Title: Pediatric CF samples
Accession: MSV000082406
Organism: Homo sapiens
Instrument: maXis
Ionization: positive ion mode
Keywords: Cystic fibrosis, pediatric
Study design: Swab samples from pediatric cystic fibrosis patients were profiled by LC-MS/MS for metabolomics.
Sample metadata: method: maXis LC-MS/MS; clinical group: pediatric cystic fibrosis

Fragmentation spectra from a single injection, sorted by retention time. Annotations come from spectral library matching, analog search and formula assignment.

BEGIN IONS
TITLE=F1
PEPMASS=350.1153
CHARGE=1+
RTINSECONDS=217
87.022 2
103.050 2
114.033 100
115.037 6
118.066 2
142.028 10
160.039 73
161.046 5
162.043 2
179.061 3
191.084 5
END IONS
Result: Likely formula C16H19N3O4S ([M+H]+, ion C16H20N3O4S+).
Structure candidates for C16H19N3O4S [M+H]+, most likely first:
Ampicillin, CC1(C)SC2C(NC(=O)C(N)c3ccccc3)C(=O)N2C1C(=O)O, p=30%
CC1(C)SC(C2NC(=O)C(c3ccccc3)NC2=O)NC1C(=O)O, p=13%
not listed, p=57%
Fragment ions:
160.039: C9H6NO2+
191.084: C7H15N2O2S+

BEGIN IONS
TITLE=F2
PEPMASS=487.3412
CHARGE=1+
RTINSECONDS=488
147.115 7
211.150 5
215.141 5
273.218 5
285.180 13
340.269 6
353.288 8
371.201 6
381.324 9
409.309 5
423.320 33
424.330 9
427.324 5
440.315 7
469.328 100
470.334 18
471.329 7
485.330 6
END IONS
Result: Ion formula C30H47O5+; adduct and structure open.
Structure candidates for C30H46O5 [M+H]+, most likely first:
Quillaic acid, CC1(C)CCC2(C(=O)O)C(O)CC3(C)C(=CCC4C5(C)CCC(O)C(C)(C=O)C5CCC43C)C2C1, p=7%
actinidic acid, C=C1CCC2(C(=O)O)CCC3(C)C(=CCC4C5(C)CC(O)C(O)C(C)(CO)C5CCC43C)C2C1C, p=7%
not listed, p=86%
Fragment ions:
409.309: C28H41O2+ (loss of C2H6O3)
469.328: C30H45O4+ (loss of H2O)

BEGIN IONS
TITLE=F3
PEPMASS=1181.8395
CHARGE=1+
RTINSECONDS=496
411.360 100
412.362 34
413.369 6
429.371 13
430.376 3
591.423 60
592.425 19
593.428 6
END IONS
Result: Ion formula C70H117O14+; adduct and structure open. Class: Steroids and steroid derivatives.
Fragment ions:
411.360: C29H47O+
429.371: C29H49O2+

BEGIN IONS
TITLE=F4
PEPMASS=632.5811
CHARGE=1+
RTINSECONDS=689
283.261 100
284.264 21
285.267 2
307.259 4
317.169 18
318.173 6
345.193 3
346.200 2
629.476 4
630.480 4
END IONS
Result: Likely formula C37H74O6 ([M+NH4]+, ion C37H78NO6+).
Structure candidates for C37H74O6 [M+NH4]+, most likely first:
CCCCCCCCCCCCCCCC(=O)OCCOCCOCCOCCOCCCCCCCCCCCCC, p=50%
not listed, p=50%
Fragment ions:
283.261: C18H35O2+

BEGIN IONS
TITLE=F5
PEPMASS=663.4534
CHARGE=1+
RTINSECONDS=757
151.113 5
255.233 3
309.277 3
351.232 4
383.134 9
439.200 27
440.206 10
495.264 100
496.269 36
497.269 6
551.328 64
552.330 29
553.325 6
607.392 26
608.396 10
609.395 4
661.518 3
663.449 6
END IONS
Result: Neutral formula C42H63O4P ([M+H]+); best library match Tris(2,4-di-tert-butylphenyl)phosphate, SMILES CC(C)(C)c1ccc(OP(=O)(Oc2ccc(C(C)(C)C)cc2C(C)(C)C)Oc2ccc(C(C)(C)C)cc2C(C)(C)C)c(C(C)(C)C)c1.
Fragment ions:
439.200: C26H32O4P+
495.264: C30H40O4P+
551.328: C34H48O4P+
607.392: C38H56O4P+ (loss of C4H8)
663.449: C42H64O4P+ precursor

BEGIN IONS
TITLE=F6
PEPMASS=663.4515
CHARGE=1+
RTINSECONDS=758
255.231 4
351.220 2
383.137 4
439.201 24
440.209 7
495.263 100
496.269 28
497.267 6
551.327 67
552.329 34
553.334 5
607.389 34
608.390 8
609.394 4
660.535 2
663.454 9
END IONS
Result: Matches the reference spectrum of Tris(2,4-di-tert-butylphenyl)phosphate. Formula C42H63O4P, ion [M+H]+, structure CC(C)(C)c1ccc(OP(=O)(Oc2ccc(C(C)(C)C)cc2C(C)(C)C)Oc2ccc(C(C)(C)C)cc2C(C)(C)C)c(C(C)(C)C)c1.
Fragment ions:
439.201: C26H32O4P+
495.263: C30H40O4P+
551.327: C34H48O4P+
607.389: C38H56O4P+ (loss of C4H8)
663.454: C42H64O4P+ precursor

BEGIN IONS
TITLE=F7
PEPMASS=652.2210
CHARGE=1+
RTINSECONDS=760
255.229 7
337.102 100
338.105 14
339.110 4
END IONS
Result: Ion C34H32FN7O4P+; neutral C34H31FN7O4P, RDBE 23; structure open.
